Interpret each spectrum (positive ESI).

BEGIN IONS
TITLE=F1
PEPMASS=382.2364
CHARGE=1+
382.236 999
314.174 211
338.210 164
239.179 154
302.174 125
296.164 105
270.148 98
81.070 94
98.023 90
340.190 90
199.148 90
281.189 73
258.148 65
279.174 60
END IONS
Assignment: Fragments: 338.210 C22H28NO2+, 314.174 C19H24NO3+, 302.174 C18H24NO3+, 296.164 C19H22NO2+, 270.148 C17H20NO2+, 239.179 C18H23+. The ion is C24H32NO3+. Estimated probability 1.00. Retention 7.4 min.

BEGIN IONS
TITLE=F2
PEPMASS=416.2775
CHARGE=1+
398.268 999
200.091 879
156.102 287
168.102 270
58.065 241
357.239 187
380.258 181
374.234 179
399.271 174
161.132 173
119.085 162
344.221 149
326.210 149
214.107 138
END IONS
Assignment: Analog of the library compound (CCC(C)c1c(O)c(C(=O)C2C3C(C)CC(C)CC3C=CC2C2(C)OC2C)c(O)n1C); mass difference -14.0157, -CH2. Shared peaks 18, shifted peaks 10. Likely C25H37NO4, observed as [M+H]+. Treat the relationship as a lead only. Retention 7.4 min.

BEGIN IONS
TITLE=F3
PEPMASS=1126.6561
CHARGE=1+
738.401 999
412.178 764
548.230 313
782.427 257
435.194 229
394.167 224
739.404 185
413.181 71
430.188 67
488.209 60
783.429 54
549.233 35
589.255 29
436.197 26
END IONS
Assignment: Not annotated. Retention 7.4 min.

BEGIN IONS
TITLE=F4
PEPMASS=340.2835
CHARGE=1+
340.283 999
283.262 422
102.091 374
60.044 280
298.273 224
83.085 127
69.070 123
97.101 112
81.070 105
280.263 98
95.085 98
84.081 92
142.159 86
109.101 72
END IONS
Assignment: The ion is C20H38NO3+. Estimated probability 0.94. Retention 7.4 min.

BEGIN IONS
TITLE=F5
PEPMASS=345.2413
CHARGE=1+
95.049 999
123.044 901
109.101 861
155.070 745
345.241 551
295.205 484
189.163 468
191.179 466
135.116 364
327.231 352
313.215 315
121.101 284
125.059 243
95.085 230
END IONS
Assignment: Assigned ions: 123.044 C7H7O2+, 109.101 C8H13+, 95.049 C6H7O+. The ion is C22H33O3+. Class: Prenol lipids. Estimated probability 1.00. Retention 7.4 min.

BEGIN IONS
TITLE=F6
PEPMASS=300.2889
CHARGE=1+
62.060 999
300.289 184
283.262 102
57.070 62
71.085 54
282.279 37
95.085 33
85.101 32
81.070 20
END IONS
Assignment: Fragments: 283.262 C18H35O2+, 282.279 C18H36NO+, 95.085 C7H11+, 71.085 C5H11+, 62.060 C2H8NO+, 57.070 C4H9+. [M+H]+ of Palmitoylethanolamide (C18H37NO2); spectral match. CCCCCCCCCCCCCCCC(=O)NCCO Shorthand NAE 16:0. Branching and double-bond position are not determined by this spectrum. (Carboximidic acids and derivatives). Retention 7.4 min.

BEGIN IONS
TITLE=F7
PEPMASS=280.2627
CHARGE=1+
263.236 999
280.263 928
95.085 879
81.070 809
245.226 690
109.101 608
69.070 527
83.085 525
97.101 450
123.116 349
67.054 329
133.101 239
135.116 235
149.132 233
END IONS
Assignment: Main product ions: 263.236 C18H31O+, 95.085 C7H11+, 81.070 C6H9+. The ion is C18H34NO+. Class: Fatty Acyls. Estimated probability 1.00. Retention 7.5 min.

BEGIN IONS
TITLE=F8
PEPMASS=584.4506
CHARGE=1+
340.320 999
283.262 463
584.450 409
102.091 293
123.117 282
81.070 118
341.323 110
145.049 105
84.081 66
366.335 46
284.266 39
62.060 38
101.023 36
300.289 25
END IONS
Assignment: Assigned ions: 340.320 C21H42NO2+, 283.262 C18H35O2+, 145.049 C6H9O4+, 123.117 C9H15+, 102.091 C5H12NO+, 81.070 C6H9+. Ion C33H62NO7+, likely [M+H]+ of C33H61NO7; structure open. Class: Fatty Acyls. Estimated probability 0.93. Retention 7.5 min.
Candidates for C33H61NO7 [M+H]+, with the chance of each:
- 0.19 CCCCCCCCCCCCCCCC(=O)OCCN1C(C)(C)CC(OC(=O)CCC(=O)OCCO)CC1(C)C (in silico)
- 0.81 something else

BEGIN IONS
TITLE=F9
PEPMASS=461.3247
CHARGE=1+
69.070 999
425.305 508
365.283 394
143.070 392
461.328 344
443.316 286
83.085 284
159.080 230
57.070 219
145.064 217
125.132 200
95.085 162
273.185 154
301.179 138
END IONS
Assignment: The ion is C28H45O5+. Estimated probability 0.99. Retention 7.5 min.

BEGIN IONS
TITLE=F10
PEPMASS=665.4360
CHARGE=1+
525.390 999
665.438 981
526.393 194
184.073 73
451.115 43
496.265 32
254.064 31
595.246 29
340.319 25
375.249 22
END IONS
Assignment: The ion is C39H62NaO7+. Another ion of the same compound would help confirm this. Estimated probability 0.95. Retention 7.5 min.

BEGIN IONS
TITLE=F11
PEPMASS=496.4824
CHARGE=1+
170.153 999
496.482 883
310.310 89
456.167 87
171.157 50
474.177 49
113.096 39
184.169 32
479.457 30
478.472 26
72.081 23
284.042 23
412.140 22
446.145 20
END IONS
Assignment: Main product ions: 310.310 C20H40NO+, 170.153 C10H20NO+. Ion C30H62N3O2+, likely [M+H]+ of C30H61N3O2; structure open. Class: Fatty Acyls. Estimated probability 0.92. Retention 7.5 min.
Candidates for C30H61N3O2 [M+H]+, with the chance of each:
- 0.11 CCCCCCCCCCCCCCCC(=O)NCCCCNCCCNC(=O)CCCCCC (in silico)
- 0.89 something else

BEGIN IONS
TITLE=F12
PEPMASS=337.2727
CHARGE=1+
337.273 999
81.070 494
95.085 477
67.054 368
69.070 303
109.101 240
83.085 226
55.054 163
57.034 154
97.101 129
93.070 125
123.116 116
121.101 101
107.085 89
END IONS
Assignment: Fragments: 95.085 C7H11+, 81.070 C6H9+, 67.054 C5H7+. The ion is C21H37O3+. Estimated probability 1.00. Retention 7.5 min.

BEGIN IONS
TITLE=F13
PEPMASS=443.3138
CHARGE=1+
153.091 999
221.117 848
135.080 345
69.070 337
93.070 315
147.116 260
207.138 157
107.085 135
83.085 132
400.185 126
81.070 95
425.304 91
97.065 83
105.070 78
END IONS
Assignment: Best ion formula, uncertain: C28H43O4+. Estimated probability 0.73. Retention 7.6 min.

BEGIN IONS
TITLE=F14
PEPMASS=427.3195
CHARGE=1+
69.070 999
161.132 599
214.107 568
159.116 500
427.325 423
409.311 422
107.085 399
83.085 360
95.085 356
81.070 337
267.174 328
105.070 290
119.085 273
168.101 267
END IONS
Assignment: Fragments: 161.132 C12H17+, 69.070 C5H9+. The ion is C28H43O3+. Estimated probability 1.00. Retention 7.6 min.
Candidates, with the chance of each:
- 0.07 5,8-Epidioxyergosta-6,9(11),22-trien-3-ol, CC(C)C(C)C=CC(C)C1CCC2C34C=CC5(CC(O)CCC5(C)C3=CCC12C)OO4 as [M+H]+
- 0.04 3beta,5alpha,9alpha-trihydroxyergosta-7,22-dien-6-one, CC(C)C(C)C=CC(C)C1CCC2C3=CC(=O)C4(O)CC(O)CCC4(C)C3(O)CCC21C as [M+H-H2O]+
- 0.89 something else

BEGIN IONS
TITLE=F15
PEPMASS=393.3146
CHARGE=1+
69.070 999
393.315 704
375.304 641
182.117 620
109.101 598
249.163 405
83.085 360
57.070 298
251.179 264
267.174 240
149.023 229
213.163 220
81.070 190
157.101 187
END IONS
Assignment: The ion is C28H41O+. Class: Steroids and steroid derivatives. Estimated probability 0.96. Retention 7.6 min.

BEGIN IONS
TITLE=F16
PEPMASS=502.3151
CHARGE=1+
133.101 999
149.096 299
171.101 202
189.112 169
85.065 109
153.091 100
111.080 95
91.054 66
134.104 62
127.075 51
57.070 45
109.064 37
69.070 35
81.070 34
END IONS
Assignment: Assigned ions: 189.112 C9H17O4+, 171.101 C9H15O3+, 149.096 C10H13O+, 133.101 C10H13+. C29H40O6, [M+NH4]+: CCCc1ccc(C2OC(C(O)CO)C3OC(c4ccc(CCC)cc4)OC(CCC)C3O2)cc1 or an isomer (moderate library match). Belongs to Benzenoids > Benzene and substituted derivatives. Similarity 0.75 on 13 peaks. Retention 7.6 min.

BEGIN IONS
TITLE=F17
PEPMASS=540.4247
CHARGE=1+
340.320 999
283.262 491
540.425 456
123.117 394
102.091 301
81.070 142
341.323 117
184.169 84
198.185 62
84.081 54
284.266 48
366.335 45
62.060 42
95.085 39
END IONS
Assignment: Ion C31H58NO6+, likely [M+H]+ of C31H57NO6; structure open. Class: Fatty Acyls. Estimated probability 0.95. Retention 7.7 min.
Candidates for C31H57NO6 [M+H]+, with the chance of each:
- 0.23 CCCCCCCCCCCCCCCC(=O)OCCN1C(C)(C)CC(OC(=O)CCC(=O)O)CC1(C)C (in silico)
- 0.77 something else

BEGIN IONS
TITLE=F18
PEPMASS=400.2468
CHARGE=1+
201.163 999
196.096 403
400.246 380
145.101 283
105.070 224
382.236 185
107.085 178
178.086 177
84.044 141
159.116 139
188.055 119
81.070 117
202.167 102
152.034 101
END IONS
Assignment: Tentative: Altersetin (C24H33NO4, [M+H]+), CC=CC=CC1C=CC2CC(C)CCC2C1(C)C(O)=C1C(=O)C(C(C)O)N=C1O, or a close isomer. The isomer CC=CC=CC1C=CC2CC(C)CCC2C1(C)C(=O)c1c(O)[nH]c(C(C)O)c1O fits about as well. Class: Organoheterocyclic compounds > Pyrrolines. Retention 7.7 min.

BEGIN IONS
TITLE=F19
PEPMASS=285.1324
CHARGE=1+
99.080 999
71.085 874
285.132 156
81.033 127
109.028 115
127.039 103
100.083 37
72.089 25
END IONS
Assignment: Assigned ions: 109.028 C6H5O2+, 99.080 C6H11O+, 81.033 C5H5O+, 71.085 C5H11+. Best ion formula, uncertain: C14H21O6+. Estimated probability 0.82. Retention 7.7 min.

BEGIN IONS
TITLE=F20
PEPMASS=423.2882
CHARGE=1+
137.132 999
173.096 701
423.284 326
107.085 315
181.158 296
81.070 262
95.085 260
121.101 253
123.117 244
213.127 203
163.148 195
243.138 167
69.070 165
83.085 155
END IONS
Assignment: Best ion formula, uncertain: C28H39O3+. Estimated probability 0.81. Retention 7.7 min.

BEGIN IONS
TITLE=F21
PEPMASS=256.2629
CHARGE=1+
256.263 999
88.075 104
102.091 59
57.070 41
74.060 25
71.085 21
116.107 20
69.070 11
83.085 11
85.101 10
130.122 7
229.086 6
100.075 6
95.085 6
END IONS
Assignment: Main product ions: 116.107 C6H14NO+, 102.091 C5H12NO+, 88.075 C4H10NO+, 74.060 C3H8NO+, 71.085 C5H11+, 57.070 C4H9+. C16H33NO, seen as [M+H]+. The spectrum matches Palmitamide, CCCCCCCCCCCCCCCC(N)=O (MSI level 2). Lipid shorthand: FA 16:0 amide. The spectrum does not place double bonds or branches. Belongs to Lipids and lipid-like molecules > Fatty Acyls. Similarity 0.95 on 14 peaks. Retention 7.8 min.

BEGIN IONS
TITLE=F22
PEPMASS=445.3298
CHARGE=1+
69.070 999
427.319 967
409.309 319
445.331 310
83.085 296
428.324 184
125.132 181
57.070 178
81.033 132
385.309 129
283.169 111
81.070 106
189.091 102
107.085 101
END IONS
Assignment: The ion is C28H45O4+. Estimated probability 1.00. Retention 7.8 min.

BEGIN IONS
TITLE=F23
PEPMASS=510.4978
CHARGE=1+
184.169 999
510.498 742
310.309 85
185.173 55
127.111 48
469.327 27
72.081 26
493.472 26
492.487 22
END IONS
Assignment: Fragment formulas: 310.309 C20H40NO+, 184.169 C11H22NO+. Ion C31H64N3O2+, likely [M+H]+ of C31H63N3O2; structure open. Class: Fatty Acyls. Estimated probability 0.98. Retention 7.8 min.
Candidates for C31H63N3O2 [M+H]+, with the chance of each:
- 0.20 CCCCCCCCCCCCCCCC(=O)NCCCCNCCCNC(=O)CCCCCCC (in silico)
- 0.80 something else

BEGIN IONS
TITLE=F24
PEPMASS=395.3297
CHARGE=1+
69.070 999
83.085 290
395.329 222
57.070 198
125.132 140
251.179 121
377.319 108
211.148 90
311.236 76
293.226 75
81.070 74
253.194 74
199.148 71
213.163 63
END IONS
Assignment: The ion is C28H43O+. Class: Steroids and steroid derivatives. Estimated probability 1.00. Retention 7.8 min.

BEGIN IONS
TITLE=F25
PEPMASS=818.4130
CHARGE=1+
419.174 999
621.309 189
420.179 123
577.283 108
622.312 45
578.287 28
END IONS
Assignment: No annotation. Retention 7.8 min.

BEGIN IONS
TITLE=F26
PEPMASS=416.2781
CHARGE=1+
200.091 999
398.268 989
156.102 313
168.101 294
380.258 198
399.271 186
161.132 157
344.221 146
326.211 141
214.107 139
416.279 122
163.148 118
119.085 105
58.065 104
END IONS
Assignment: Level 3: related to the [M+H]+ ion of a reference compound, CCC(C)c1c(O)c(C(=O)C2C3C(C)CC(C)CC3C=CC2C2(C)OC2C)c(O)n1C, with -CH2 (-14.0157 Da). (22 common, 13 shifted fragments) Likely C25H37NO4, observed as [M+H]+. Likely change: one CH2 fewer (demethylated form or lower homolog). The link is tentative. Retention 7.8 min.

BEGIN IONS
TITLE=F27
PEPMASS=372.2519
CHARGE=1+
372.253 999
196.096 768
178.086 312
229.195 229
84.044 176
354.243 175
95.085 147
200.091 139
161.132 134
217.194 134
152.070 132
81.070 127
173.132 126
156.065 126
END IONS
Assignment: Main product ions: 354.243 C23H32NO2+, 229.195 C17H25+, 196.096 C10H14NO3+, 178.086 C10H12NO2+, 95.085 C7H11+, 84.044 C4H6NO+. Ion C23H34NO3+, likely [M+H]+ of C23H33NO3; structure open. Estimated probability 0.86. Retention 7.8 min.

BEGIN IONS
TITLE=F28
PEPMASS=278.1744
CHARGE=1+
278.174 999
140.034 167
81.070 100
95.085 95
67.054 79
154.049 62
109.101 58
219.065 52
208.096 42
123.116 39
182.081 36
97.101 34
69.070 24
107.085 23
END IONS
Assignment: Ion C16H24NO3+, likely [M+H]+ of C16H23NO3; structure open. Estimated probability 0.99. Retention 7.8 min.
Candidates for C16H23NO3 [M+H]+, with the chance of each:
- 0.18 Cordypyridone B, C=CC1(C)CC(C)CC(C)C1c1c(O)ccn(O)c1=O
- 0.08 CC1CC(C)C2c3c(ccn(O)c3=O)OC(C)C2(C)C1
- 0.04 Asperpyridone A, COn1ccc2c(c1=O)C1C(C)CC(C)CC1C(C)O2
- 0.04 Hypocrellutin A, CC1CC(C)C2c3c(ccn(O)c3=O)OC(C)(C1)C2C
- 0.03 Methyl pyridoxatin, C=CC1CC(C)CC(C)C1c1c(O)ccn(OC)c1=O
- 0.63 something else

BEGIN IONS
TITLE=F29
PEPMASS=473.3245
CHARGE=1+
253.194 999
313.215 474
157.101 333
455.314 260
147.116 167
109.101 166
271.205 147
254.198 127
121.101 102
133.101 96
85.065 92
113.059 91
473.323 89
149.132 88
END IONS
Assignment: The ion is C29H45O5+. Estimated probability 1.00. Retention 7.9 min.

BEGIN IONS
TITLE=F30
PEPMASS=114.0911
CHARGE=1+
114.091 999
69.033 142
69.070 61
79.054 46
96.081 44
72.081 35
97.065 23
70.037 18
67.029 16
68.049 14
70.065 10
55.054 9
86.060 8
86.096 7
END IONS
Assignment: The ion is C6H12NO+. Estimated probability 1.00. Retention 7.9 min.

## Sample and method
Sample origin: Alternaria
Instrument: Q Exactive
Preparation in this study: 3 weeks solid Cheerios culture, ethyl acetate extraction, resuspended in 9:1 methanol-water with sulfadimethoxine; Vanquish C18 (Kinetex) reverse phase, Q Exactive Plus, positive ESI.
Sample metadata: time: 3 weeks; extract: ethyl acetate; method: C18 reverse phase, positive ESI, Q Exactive; material: fungal culture extract
Dataset: Chemical and Genetic Fungal Diversity
Tags: LCMS, ALTERNARIA
